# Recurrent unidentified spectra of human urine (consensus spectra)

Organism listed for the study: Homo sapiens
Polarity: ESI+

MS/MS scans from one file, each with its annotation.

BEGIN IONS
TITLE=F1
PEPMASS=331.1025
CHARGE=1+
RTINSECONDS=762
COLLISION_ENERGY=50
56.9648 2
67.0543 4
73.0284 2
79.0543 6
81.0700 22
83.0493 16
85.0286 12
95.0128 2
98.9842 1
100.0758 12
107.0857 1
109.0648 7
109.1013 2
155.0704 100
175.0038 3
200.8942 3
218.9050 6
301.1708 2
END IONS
Ion C14H19O9+, likely [M+H]+ of C14H18O9; structure open. Class: Organooxygen compounds. Estimated probability 0.96.
Fragment ions: 79.0543 = C6H7+ | 81.0700 = C6H9+ | 83.0493 = C5H7O+ | 85.0286 = C4H5O2+ | 109.0648 = C7H9O+ | 155.0704 = C8H11O3+ (loss of C6H8O6)

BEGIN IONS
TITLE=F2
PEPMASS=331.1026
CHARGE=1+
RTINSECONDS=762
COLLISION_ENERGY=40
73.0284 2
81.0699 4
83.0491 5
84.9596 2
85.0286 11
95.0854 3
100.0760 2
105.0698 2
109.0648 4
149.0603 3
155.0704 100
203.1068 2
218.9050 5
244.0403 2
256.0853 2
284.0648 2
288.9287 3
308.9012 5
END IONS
Ion C14H19O9+, likely [M+H]+ of C14H18O9; structure open. Class: Organooxygen compounds. Estimated probability 0.93.
Fragment ions: 81.0699 = C6H9+ | 83.0491 = C5H7O+ | 85.0286 = C4H5O2+ | 155.0704 = C8H11O3+ (loss of C6H8O6)

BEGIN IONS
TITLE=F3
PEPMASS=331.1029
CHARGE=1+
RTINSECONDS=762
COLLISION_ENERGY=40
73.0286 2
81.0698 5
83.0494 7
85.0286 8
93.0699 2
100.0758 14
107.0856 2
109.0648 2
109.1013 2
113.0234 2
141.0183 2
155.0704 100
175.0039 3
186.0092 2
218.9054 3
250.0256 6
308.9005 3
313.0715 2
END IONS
Ion C14H19O9+, likely [M+H]+ of C14H18O9; structure open. Class: Organooxygen compounds. Estimated probability 0.94.
Fragment ions: 81.0698 = C6H9+ | 83.0494 = C5H7O+ | 85.0286 = C4H5O2+ | 155.0704 = C8H11O3+ (loss of C6H8O6)

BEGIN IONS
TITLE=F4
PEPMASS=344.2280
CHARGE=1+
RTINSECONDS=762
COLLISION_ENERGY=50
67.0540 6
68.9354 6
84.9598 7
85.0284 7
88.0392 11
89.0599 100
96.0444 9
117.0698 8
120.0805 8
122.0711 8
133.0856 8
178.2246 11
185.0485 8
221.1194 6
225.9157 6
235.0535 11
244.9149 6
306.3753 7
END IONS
Best structure, with high confidence: heptaethylene glycol, OCCOCCOCCOCCOCCOCCOCCO (C14H30O8, [M+NH4]+). Estimated probability 1.00.
Fragment ions: 67.0540 = C5H7+ | 85.0284 = C4H5O2+ | 89.0599 = C4H9O2+ | 117.0698 = C9H9+ | 133.0856 = C6H13O3+
Chance of each structure for C14H30O8 [M+NH4]+: heptaethylene glycol, OCCOCCOCCOCCOCCOCCOCCO, p=1.00 | something else, p=0.00

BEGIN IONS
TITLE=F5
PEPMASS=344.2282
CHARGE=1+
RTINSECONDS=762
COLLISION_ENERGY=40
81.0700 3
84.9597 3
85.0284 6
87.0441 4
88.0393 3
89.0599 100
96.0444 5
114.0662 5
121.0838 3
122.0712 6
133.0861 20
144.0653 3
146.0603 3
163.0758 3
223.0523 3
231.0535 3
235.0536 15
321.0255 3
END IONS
Best structure, with high confidence: heptaethylene glycol, OCCOCCOCCOCCOCCOCCOCCO (C14H30O8, [M+NH4]+). Class: Organooxygen compounds. Estimated probability 0.92.
Fragment ions: 85.0284 = C4H5O2+ | 89.0599 = C4H9O2+ | 133.0861 = C6H13O3+
Chance of each structure for C14H30O8 [M+NH4]+: heptaethylene glycol, OCCOCCOCCOCCOCCOCCOCCO, p=0.92 | something else, p=0.08

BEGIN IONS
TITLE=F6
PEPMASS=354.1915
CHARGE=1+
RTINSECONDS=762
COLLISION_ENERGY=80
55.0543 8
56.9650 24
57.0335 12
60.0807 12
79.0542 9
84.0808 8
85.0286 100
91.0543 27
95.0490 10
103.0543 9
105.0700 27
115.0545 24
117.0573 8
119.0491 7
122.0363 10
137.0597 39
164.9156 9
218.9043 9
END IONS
Ion C18H28NO6+, likely [M+H]+ of C18H27NO6; structure open. Estimated probability 0.95.
Fragment ions: 55.0543 = C4H7+ | 57.0335 = C3H5O+ | 60.0807 = C3H10N+ | 79.0542 = C6H7+ | 84.0808 = C5H10N+ | 85.0286 = C4H5O2+ | 91.0543 = C7H7+ | 95.0490 = C6H7O+ | 103.0543 = C8H7+ | 105.0700 = C8H9+ | 115.0545 = C9H7+ | 119.0491 = C8H7O+ | 137.0597 = C8H9O2+

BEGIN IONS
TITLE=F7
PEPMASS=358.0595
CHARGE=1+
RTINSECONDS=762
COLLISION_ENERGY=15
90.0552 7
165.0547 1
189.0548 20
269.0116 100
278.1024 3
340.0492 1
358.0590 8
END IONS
Composition C14H16NO8S+; not identified further. Estimated probability 0.94.
Fragment ions: 90.0552 = C3H8NO2+ | 189.0548 = C11H9O3+ (loss of C3H7NO5S) | 269.0116 = C11H9O6S+ (loss of C3H7NO2) | 358.0590 = C14H16NO8S+ precursor

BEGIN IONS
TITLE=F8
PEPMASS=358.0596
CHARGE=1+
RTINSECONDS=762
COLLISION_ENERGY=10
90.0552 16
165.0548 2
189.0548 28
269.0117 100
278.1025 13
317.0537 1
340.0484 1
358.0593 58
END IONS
Ion C14H16NO8S+, likely [M+H]+ of C14H15NO8S; structure open. Estimated probability 0.94.
Fragment ions: 90.0552 = C3H8NO2+ | 189.0548 = C11H9O3+ (loss of C3H7NO5S) | 269.0117 = C11H9O6S+ (loss of C3H7NO2) | 278.1025 = C14H16NO5+ (loss of SO3) | 358.0593 = C14H16NO8S+ precursor

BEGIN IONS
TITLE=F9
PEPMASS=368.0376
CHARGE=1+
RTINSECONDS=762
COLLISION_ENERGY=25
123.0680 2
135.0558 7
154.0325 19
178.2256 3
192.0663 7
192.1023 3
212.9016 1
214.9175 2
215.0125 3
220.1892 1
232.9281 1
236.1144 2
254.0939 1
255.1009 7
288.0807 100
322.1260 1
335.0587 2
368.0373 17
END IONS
Ion C14H14N3O5S2+, likely [M+H]+ of C14H13N3O5S2; structure open. Estimated probability 0.91.
Fragment ions: 135.0558 = C7H7N2O+ | 154.0325 = C7H8NOS+ | 192.0663 = C10H10NO3+ (loss of C4H4N2O2S2) | 288.0807 = C14H14N3O2S+ (loss of SO3) | 368.0373 = C14H14N3O5S2+ precursor
Chance of each structure for C14H13N3O5S2 [M+H]+: Cc1c(CSc2nc3ccc(OS(=O)(=O)O)cc3[nH]2)[nH]ccc1=O (in silico), p=0.11 | something else, p=0.89

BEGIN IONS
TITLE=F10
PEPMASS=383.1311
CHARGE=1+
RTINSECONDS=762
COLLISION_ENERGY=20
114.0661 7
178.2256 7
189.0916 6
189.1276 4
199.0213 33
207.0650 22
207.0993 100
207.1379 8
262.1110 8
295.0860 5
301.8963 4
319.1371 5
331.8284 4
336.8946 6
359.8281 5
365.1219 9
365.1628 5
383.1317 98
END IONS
Ion C16H24NaO9+, likely [M+Na]+ of C16H24O9; structure open. Estimated probability 0.94.
Fragment ions: 189.0916 = C12H13O2+ (loss of C4H11NaO7) | 189.1276 = C13H17O+ (loss of C3H7NaO8) | 199.0213 = C6H8NaO6+ (loss of C10H16O3) | 207.0650 = C11H11O4+ (loss of C5H13NaO5) | 207.0993 = C10H16NaO3+ (loss of C6H8O6) | 207.1379 = C13H19O2+ (loss of C3H5NaO7) | 365.1219 = C16H22NaO8+ (loss of H2O) | 383.1317 = C16H24NaO9+ precursor

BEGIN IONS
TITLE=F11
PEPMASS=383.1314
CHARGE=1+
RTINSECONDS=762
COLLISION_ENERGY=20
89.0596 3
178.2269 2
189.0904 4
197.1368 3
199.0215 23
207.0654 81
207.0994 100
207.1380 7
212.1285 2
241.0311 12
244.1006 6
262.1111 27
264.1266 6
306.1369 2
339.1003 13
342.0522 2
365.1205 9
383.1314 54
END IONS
Ion C16H24NaO9+, likely [M+Na]+ of C16H24O9; structure open. Estimated probability 0.96.
Fragment ions: 199.0215 = C6H8NaO6+ (loss of C10H16O3) | 207.0654 = C11H11O4+ (loss of C5H13NaO5) | 207.0994 = C10H16NaO3+ (loss of C6H8O6) | 207.1380 = C13H19O2+ (loss of C3H5NaO7) | 365.1205 = C16H22NaO8+ (loss of H2O) | 383.1314 = C16H24NaO9+ precursor

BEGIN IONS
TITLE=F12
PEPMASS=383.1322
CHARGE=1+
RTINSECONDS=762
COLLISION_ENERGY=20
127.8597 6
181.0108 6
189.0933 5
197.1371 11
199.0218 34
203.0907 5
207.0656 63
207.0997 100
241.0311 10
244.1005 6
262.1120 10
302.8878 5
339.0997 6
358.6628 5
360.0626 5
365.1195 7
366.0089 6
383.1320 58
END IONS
Ion C16H24NaO9+, likely [M+Na]+ of C16H24O9; structure open. Estimated probability 0.96.
Fragment ions: 181.0108 = C6H6NaO5+ | 199.0218 = C6H8NaO6+ (loss of C10H16O3) | 207.0656 = C11H11O4+ (loss of C5H13NaO5) | 207.0997 = C10H16NaO3+ (loss of C6H8O6) | 383.1320 = C16H24NaO9+ precursor

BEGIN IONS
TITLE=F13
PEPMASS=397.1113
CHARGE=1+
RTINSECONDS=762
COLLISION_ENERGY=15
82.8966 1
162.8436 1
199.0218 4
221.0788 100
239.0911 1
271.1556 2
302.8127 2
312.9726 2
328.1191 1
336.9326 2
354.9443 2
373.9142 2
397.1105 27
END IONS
Ion C16H22NaO10+, likely [M+Na]+ of C16H22O10; structure open. Estimated probability 0.94.
Fragment ions: 221.0788 = C10H14NaO4+ (loss of C6H8O6) | 397.1105 = C16H22NaO10+ precursor

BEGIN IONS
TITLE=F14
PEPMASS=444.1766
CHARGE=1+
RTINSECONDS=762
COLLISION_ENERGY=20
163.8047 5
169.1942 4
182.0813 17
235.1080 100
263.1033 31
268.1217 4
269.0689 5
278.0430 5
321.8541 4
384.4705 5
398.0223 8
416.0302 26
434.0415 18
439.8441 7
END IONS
Ion C22H26N3O7+, likely [M+H]+ of C22H25N3O7; structure open. Estimated probability 0.93.
Fragment ions: 182.0813 = C9H12NO3+ | 235.1080 = C12H15N2O3+ | 263.1033 = C13H15N2O4+ (loss of C9H11NO3)
Chance of each structure for C22H25N3O7 [M+H]+: Asp-Phe-Tyr, NC(CC(=O)O)C(=O)NC(Cc1ccccc1)C(=O)NC(Cc1ccc(O)cc1)C(=O)O, p=0.13 | Phe-Asp-Tyr, NC(Cc1ccccc1)C(=O)NC(CC(=O)O)C(=O)NC(Cc1ccc(O)cc1)C(=O)O, p=0.08 | something else, p=0.79

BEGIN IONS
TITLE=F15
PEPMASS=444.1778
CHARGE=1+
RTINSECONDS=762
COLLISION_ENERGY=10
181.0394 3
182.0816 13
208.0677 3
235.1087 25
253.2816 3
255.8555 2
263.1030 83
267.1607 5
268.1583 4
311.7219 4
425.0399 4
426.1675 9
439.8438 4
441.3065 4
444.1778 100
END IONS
Ion C22H26N3O7+, likely [M+H]+ of C22H25N3O7; structure open. Estimated probability 0.93.
Fragment ions: 182.0816 = C9H12NO3+ | 235.1087 = C12H15N2O3+ | 263.1030 = C13H15N2O4+ (loss of C9H11NO3) | 426.1675 = C22H24N3O6+ (loss of H2O) | 444.1778 = C22H26N3O7+ precursor
Chance of each structure for C22H25N3O7 [M+H]+: Asp-Phe-Tyr, NC(CC(=O)O)C(=O)NC(Cc1ccccc1)C(=O)NC(Cc1ccc(O)cc1)C(=O)O, p=0.13 | Phe-Asp-Tyr, NC(Cc1ccccc1)C(=O)NC(CC(=O)O)C(=O)NC(Cc1ccc(O)cc1)C(=O)O, p=0.08 | something else, p=0.79

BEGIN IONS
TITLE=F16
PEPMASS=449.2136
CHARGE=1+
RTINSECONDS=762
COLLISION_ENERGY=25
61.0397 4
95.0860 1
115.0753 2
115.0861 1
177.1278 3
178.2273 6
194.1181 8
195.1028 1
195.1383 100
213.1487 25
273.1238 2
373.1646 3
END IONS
Composition C22H34NaO8+; not identified further. May be an in-source fragment. Estimated probability 0.95.
Fragment ions: 195.1383 = C12H19O2+ | 213.1487 = C12H21O3+

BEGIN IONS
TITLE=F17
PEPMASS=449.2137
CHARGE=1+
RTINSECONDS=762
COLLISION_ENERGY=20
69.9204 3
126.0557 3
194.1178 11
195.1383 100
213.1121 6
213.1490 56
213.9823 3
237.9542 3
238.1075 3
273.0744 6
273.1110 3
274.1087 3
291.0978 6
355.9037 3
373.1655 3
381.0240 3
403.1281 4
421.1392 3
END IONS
Composition C22H34NaO8+; not identified further. May be an in-source fragment. Estimated probability 0.95.
Fragment ions: 195.1383 = C12H19O2+ | 213.1121 = C11H17O4+ | 213.1490 = C12H21O3+ | 273.0744 = C13H14NaO5+ (loss of C9H20O3)

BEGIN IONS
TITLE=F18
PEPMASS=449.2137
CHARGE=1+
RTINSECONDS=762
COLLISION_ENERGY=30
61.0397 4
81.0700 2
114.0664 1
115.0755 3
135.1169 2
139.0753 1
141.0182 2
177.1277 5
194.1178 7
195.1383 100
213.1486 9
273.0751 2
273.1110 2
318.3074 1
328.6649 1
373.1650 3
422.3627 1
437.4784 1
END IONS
Composition C22H34NaO8+; not identified further. May be an in-source fragment. Estimated probability 0.95.
Fragment ions: 177.1277 = C12H17O+ | 195.1383 = C12H19O2+ | 213.1486 = C12H21O3+

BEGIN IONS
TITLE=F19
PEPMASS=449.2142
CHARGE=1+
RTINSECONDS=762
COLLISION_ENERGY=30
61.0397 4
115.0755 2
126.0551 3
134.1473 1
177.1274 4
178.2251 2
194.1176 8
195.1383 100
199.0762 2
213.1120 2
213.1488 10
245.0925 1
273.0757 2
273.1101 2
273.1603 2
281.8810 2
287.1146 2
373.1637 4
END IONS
Composition C22H34NaO8+; not identified further. May be an in-source fragment. Estimated probability 0.95.
Fragment ions: 195.1383 = C12H19O2+ | 213.1488 = C12H21O3+ | 373.1637 = C19H26NaO6+ (loss of C3H8O2)

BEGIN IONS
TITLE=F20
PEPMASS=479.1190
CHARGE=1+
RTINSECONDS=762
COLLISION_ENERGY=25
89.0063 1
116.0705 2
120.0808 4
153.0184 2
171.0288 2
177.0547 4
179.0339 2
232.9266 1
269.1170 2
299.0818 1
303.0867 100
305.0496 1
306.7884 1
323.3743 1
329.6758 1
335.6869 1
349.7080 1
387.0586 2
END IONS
Composition C22H23O12+; not identified further. Class: Flavonoids. Estimated probability 1.00.
Fragment ions: 303.0867 = C16H15O6+ (loss of C6H8O6)

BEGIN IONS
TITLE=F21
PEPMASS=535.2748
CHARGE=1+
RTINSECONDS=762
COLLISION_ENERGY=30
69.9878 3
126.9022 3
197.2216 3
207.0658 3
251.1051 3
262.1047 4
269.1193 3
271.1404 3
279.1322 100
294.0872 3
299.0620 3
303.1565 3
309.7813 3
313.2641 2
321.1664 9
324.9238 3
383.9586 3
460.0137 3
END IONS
Composition C24H40N4NaO8+; not identified further. Class: Carboxylic acids and derivatives. Estimated probability 0.97.
Fragment ions: 279.1322 = C12H20N2NaO4+ | 321.1664 = C13H25N2O7+

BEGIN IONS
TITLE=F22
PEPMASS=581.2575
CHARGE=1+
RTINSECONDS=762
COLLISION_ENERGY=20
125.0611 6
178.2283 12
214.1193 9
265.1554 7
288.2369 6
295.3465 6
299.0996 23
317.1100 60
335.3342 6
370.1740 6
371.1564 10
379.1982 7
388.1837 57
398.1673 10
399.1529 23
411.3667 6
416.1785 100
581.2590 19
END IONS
Ion C25H37N6O10+, likely [M+H]+ of C25H36N6O10; structure open. Class: Carboxylic acids and derivatives. Estimated probability 0.97.
Fragment ions: 214.1193 = C9H16N3O3+ | 265.1554 = C14H21N2O3+ | 299.0996 = C11H15N4O6+ | 317.1100 = C11H17N4O7+ | 371.1564 = C15H23N4O7+ | 379.1982 = C18H27N4O5+ | 388.1837 = C15H26N5O7+ (loss of C10H11NO3) | 398.1673 = C16H24N5O7+ (loss of C9H13NO3) | 416.1785 = C16H26N5O8+ (loss of C9H11NO2) | 581.2590 = C25H37N6O10+ precursor

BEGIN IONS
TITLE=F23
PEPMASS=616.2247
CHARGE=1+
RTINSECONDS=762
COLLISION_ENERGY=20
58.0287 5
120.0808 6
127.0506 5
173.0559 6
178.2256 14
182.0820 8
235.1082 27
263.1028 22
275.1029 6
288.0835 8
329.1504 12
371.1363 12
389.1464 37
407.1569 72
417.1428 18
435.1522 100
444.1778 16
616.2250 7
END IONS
Ion C28H34N5O11+, likely [M+H]+ of C28H33N5O11; structure open. Estimated probability 0.99.
Fragment ions: 58.0287 = C2H4NO+ | 120.0808 = C8H10N+ | 127.0506 = C5H7N2O2+ | 173.0559 = C6H9N2O4+ | 182.0820 = C9H12NO3+ | 235.1082 = C12H15N2O3+ | 263.1028 = C13H15N2O4+ | 275.1029 = C14H15N2O4+ | 288.0835 = C10H14N3O7+ | 329.1504 = C18H21N2O4+ | 371.1363 = C18H19N4O5+ | 389.1464 = C18H21N4O6+ | 407.1569 = C18H23N4O7+ | 435.1522 = C19H23N4O8+ (loss of C9H11NO3) | 444.1778 = C22H26N3O7+ (loss of C6H8N2O4) | 616.2250 = C28H34N5O11+ precursor
Chance of each structure for C28H33N5O11 [M+H]+: NC(CC(=O)O)C(=O)NCC(=O)NC(CC(=O)O)C(=O)NC(Cc1ccccc1)C(=O)NC(Cc1ccc(O)cc1)C(=O)O (in silico), p=0.14 | something else, p=0.86

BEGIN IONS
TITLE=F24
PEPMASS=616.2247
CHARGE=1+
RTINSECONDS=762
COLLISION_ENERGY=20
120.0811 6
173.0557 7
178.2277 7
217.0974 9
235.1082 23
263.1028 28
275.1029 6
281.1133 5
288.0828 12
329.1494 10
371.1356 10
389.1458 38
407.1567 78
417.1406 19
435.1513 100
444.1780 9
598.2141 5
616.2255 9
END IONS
Ion C28H34N5O11+, likely [M+H]+ of C28H33N5O11; structure open. Estimated probability 0.99.
Fragment ions: 120.0811 = C8H10N+ | 173.0557 = C6H9N2O4+ | 217.0974 = C12H13N2O2+ | 235.1082 = C12H15N2O3+ | 263.1028 = C13H15N2O4+ | 275.1029 = C14H15N2O4+ | 281.1133 = C13H17N2O5+ | 288.0828 = C10H14N3O7+ | 329.1494 = C18H21N2O4+ | 371.1356 = C18H19N4O5+ | 407.1567 = C18H23N4O7+ | 435.1513 = C19H23N4O8+ (loss of C9H11NO3) | 444.1780 = C22H26N3O7+ (loss of C6H8N2O4) | 598.2141 = C28H32N5O10+ (loss of H2O) | 616.2255 = C28H34N5O11+ precursor
Chance of each structure for C28H33N5O11 [M+H]+: NC(CC(=O)O)C(=O)NCC(=O)NC(CC(=O)O)C(=O)NC(Cc1ccccc1)C(=O)NC(Cc1ccc(O)cc1)C(=O)O (in silico), p=0.14 | something else, p=0.86

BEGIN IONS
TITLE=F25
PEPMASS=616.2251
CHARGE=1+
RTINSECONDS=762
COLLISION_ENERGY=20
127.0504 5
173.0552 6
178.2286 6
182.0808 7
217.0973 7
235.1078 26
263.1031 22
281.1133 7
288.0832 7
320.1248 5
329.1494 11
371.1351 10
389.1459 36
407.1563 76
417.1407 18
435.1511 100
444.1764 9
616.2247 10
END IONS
Ion C28H34N5O11+, likely [M+H]+ of C28H33N5O11; structure open. Estimated probability 0.98.
Fragment ions: 127.0504 = C5H7N2O2+ | 173.0552 = C6H9N2O4+ | 182.0808 = C9H12NO3+ | 217.0973 = C12H13N2O2+ | 235.1078 = C12H15N2O3+ | 263.1031 = C13H15N2O4+ | 281.1133 = C13H17N2O5+ | 288.0832 = C10H14N3O7+ | 320.1248 = C15H18N3O5+ | 329.1494 = C18H21N2O4+ | 435.1511 = C19H23N4O8+ (loss of C9H11NO3) | 444.1764 = C22H26N3O7+ (loss of C6H8N2O4) | 616.2247 = C28H34N5O11+ precursor
Chance of each structure for C28H33N5O11 [M+H]+: NC(CC(=O)O)C(=O)NCC(=O)NC(CC(=O)O)C(=O)NC(Cc1ccccc1)C(=O)NC(Cc1ccc(O)cc1)C(=O)O (in silico), p=0.14 | something else, p=0.86

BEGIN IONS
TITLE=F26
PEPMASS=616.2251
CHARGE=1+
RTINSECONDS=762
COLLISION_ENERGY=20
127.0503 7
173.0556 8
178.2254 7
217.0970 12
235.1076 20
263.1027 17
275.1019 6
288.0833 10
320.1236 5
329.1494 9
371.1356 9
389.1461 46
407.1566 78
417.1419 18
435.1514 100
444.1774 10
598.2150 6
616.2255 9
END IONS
Ion C28H34N5O11+, likely [M+H]+ of C28H33N5O11; structure open. Estimated probability 0.98.
Fragment ions: 127.0503 = C5H7N2O2+ | 173.0556 = C6H9N2O4+ | 217.0970 = C12H13N2O2+ | 235.1076 = C12H15N2O3+ | 263.1027 = C13H15N2O4+ | 288.0833 = C10H14N3O7+ | 329.1494 = C18H21N2O4+ | 371.1356 = C18H19N4O5+ | 389.1461 = C18H21N4O6+ | 417.1419 = C19H21N4O7+ (loss of C9H13NO4) | 435.1514 = C19H23N4O8+ (loss of C9H11NO3) | 444.1774 = C22H26N3O7+ (loss of C6H8N2O4) | 598.2150 = C28H32N5O10+ (loss of H2O) | 616.2255 = C28H34N5O11+ precursor
Chance of each structure for C28H33N5O11 [M+H]+: NC(CC(=O)O)C(=O)NCC(=O)NC(CC(=O)O)C(=O)NC(Cc1ccccc1)C(=O)NC(Cc1ccc(O)cc1)C(=O)O (in silico), p=0.14 | something else, p=0.86

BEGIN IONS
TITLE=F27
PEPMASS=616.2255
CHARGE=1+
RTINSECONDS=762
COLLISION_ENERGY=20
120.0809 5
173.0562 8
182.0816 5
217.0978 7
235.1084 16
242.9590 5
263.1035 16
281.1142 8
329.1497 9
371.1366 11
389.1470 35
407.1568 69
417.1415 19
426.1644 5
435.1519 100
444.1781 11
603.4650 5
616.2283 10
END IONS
Ion C28H34N5O11+, likely [M+H]+ of C28H33N5O11; structure open. Estimated probability 0.98.
Fragment ions: 120.0809 = C8H10N+ | 173.0562 = C6H9N2O4+ | 182.0816 = C9H12NO3+ | 217.0978 = C12H13N2O2+ | 235.1084 = C12H15N2O3+ | 263.1035 = C13H15N2O4+ | 281.1142 = C13H17N2O5+ | 329.1497 = C18H21N2O4+ | 389.1470 = C18H21N4O6+ | 407.1568 = C18H23N4O7+ | 417.1415 = C19H21N4O7+ (loss of C9H13NO4) | 435.1519 = C19H23N4O8+ (loss of C9H11NO3) | 444.1781 = C22H26N3O7+ (loss of C6H8N2O4) | 616.2283 = C28H34N5O11+ precursor
Chance of each structure for C28H33N5O11 [M+H]+: NC(CC(=O)O)C(=O)NCC(=O)NC(CC(=O)O)C(=O)NC(Cc1ccccc1)C(=O)NC(Cc1ccc(O)cc1)C(=O)O (in silico), p=0.14 | something else, p=0.86

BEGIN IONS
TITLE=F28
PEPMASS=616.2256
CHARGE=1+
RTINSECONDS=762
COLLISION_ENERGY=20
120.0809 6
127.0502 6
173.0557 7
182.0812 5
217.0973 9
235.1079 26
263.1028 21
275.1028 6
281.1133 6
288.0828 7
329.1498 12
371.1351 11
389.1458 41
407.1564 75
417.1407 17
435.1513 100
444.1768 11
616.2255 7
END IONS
Ion C28H34N5O11+, likely [M+H]+ of C28H33N5O11; structure open. Estimated probability 1.00.
Fragment ions: 120.0809 = C8H10N+ | 127.0502 = C5H7N2O2+ | 173.0557 = C6H9N2O4+ | 182.0812 = C9H12NO3+ | 217.0973 = C12H13N2O2+ | 235.1079 = C12H15N2O3+ | 263.1028 = C13H15N2O4+ | 275.1028 = C14H15N2O4+ | 281.1133 = C13H17N2O5+ | 288.0828 = C10H14N3O7+ | 329.1498 = C18H21N2O4+ | 435.1513 = C19H23N4O8+ (loss of C9H11NO3) | 444.1768 = C22H26N3O7+ (loss of C6H8N2O4) | 616.2255 = C28H34N5O11+ precursor
Chance of each structure for C28H33N5O11 [M+H]+: NC(CC(=O)O)C(=O)NCC(=O)NC(CC(=O)O)C(=O)NC(Cc1ccccc1)C(=O)NC(Cc1ccc(O)cc1)C(=O)O (in silico), p=0.14 | something else, p=0.86

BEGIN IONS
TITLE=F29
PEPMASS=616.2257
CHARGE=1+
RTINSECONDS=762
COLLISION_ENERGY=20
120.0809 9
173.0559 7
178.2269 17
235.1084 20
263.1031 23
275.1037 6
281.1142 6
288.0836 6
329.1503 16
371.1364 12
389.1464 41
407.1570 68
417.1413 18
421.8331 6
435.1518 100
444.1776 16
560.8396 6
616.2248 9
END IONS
Ion C28H34N5O11+, likely [M+H]+ of C28H33N5O11; structure open. Estimated probability 0.98.
Fragment ions: 120.0809 = C8H10N+ | 173.0559 = C6H9N2O4+ | 235.1084 = C12H15N2O3+ | 263.1031 = C13H15N2O4+ | 275.1037 = C14H15N2O4+ | 281.1142 = C13H17N2O5+ | 288.0836 = C10H14N3O7+ | 329.1503 = C18H21N2O4+ | 371.1364 = C18H19N4O5+ | 389.1464 = C18H21N4O6+ | 407.1570 = C18H23N4O7+ | 417.1413 = C19H21N4O7+ (loss of C9H13NO4) | 435.1518 = C19H23N4O8+ (loss of C9H11NO3) | 444.1776 = C22H26N3O7+ (loss of C6H8N2O4) | 616.2248 = C28H34N5O11+ precursor
Chance of each structure for C28H33N5O11 [M+H]+: NC(CC(=O)O)C(=O)NCC(=O)NC(CC(=O)O)C(=O)NC(Cc1ccccc1)C(=O)NC(Cc1ccc(O)cc1)C(=O)O (in silico), p=0.14 | something else, p=0.86
